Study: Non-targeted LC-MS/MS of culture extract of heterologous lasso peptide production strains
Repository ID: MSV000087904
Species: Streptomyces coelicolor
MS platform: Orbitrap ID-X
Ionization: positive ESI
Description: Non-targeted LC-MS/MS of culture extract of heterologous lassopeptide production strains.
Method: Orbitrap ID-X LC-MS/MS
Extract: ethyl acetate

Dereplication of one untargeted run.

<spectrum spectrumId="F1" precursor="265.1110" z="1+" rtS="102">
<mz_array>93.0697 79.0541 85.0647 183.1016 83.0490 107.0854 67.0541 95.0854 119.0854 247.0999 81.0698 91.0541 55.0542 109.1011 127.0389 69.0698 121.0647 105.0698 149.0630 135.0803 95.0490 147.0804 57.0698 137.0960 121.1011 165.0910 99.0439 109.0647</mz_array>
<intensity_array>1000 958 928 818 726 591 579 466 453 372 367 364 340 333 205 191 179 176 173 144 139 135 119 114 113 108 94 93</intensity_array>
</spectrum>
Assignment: Ion formula probably C11H21O5S+. Estimated probability 0.82.
Assigned peaks: 55.0542 = C4H7+; 57.0698 = C4H9+; 67.0541 = C5H7+; 69.0698 = C5H9+; 79.0541 = C6H7+; 81.0698 = C6H9+; 83.0490 = C5H7O+; 85.0647 = C5H9O+; 91.0541 = C7H7+; 93.0697 = C7H9+; 95.0490 = C6H7O+; 95.0854 = C7H11+; 99.0439 = C5H7O2+; 105.0698 = C8H9+; 107.0854 = C8H11+; 109.0647 = C7H9O+; 109.1011 = C8H13+; 119.0854 = C9H11+; 121.0647 = C8H9O+; 121.1011 = C9H13+; 127.0389 = C6H7O3+; 135.0803 = C9H11O+; 137.0960 = C9H13O+; 147.0804 = C10H11O+; 149.0630 = C6H13O2S+; 165.0910 = C10H13O2+; 183.1016 = C10H15O3+ (CH6O2S lost); 247.0999 = C11H19O4S+ (H2O lost)

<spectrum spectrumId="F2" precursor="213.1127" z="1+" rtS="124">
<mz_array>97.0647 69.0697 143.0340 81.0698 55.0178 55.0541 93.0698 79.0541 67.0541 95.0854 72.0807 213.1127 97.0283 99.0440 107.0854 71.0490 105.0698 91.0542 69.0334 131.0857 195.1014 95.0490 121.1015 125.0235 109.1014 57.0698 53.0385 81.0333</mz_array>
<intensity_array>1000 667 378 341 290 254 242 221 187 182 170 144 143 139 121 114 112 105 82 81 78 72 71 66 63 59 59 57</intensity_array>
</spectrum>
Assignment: The ion is C11H17O4+. Estimated probability 1.00.
Assigned peaks: 53.0385 = C4H5+; 55.0178 = C3H3O+; 55.0541 = C4H7+; 57.0698 = C4H9+; 67.0541 = C5H7+; 69.0334 = C4H5O+; 69.0697 = C5H9+; 71.0490 = C4H7O+; 79.0541 = C6H7+; 81.0333 = C5H5O+; 81.0698 = C6H9+; 91.0542 = C7H7+; 93.0698 = C7H9+; 95.0490 = C6H7O+; 95.0854 = C7H11+; 97.0283 = C5H5O2+; 97.0647 = C6H9O+; 99.0440 = C5H7O2+; 105.0698 = C8H9+; 107.0854 = C8H11+; 109.1014 = C8H13+; 121.1015 = C9H13+ (C2H4O4 lost); 125.0235 = C6H5O3+ (C5H12O lost); 131.0857 = C10H11+ (CH6O4 lost); 143.0340 = C6H7O4+ (C5H10 lost); 195.1014 = C11H15O3+ (H2O lost); 213.1127 = C11H17O4+ (precursor)

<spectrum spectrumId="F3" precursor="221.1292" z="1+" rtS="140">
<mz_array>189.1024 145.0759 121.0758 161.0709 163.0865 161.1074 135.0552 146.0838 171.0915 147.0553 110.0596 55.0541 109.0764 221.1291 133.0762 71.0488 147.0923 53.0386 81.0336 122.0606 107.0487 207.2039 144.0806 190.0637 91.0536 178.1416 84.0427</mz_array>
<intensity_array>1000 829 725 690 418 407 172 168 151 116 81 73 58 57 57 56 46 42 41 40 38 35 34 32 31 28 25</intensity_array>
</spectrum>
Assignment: C12H17N2O2+; most likely C12H16N2O2 as [M+H]+. No structure assigned. Estimated probability 0.92.
Assigned peaks: 53.0386 = C4H5+; 55.0541 = C4H7+; 71.0488 = C4H7O+; 81.0336 = C5H5O+; 109.0764 = C6H9N2+; 110.0596 = C6H8NO+; 121.0758 = C7H9N2+; 122.0606 = C7H8NO+ (C5H9NO lost); 133.0762 = C8H9N2+ (C4H8O2 lost); 135.0552 = C7H7N2O+ (C5H10O lost); 145.0759 = C9H9N2+ (C3H8O2 lost); 146.0838 = C9H10N2+•; 147.0553 = C8H7N2O+ (C4H10O lost); 147.0923 = C9H11N2+ (C3H6O2 lost); 161.0709 = C9H9N2O+ (C3H8O lost); 161.1074 = C10H13N2+ (C2H4O2 lost); 163.0865 = C9H11N2O+ (C3H6O lost); 171.0915 = C11H11N2+ (CH6O2 lost); 189.1024 = C11H13N2O+ (CH4O lost); 221.1291 = C12H17N2O2+ (precursor)
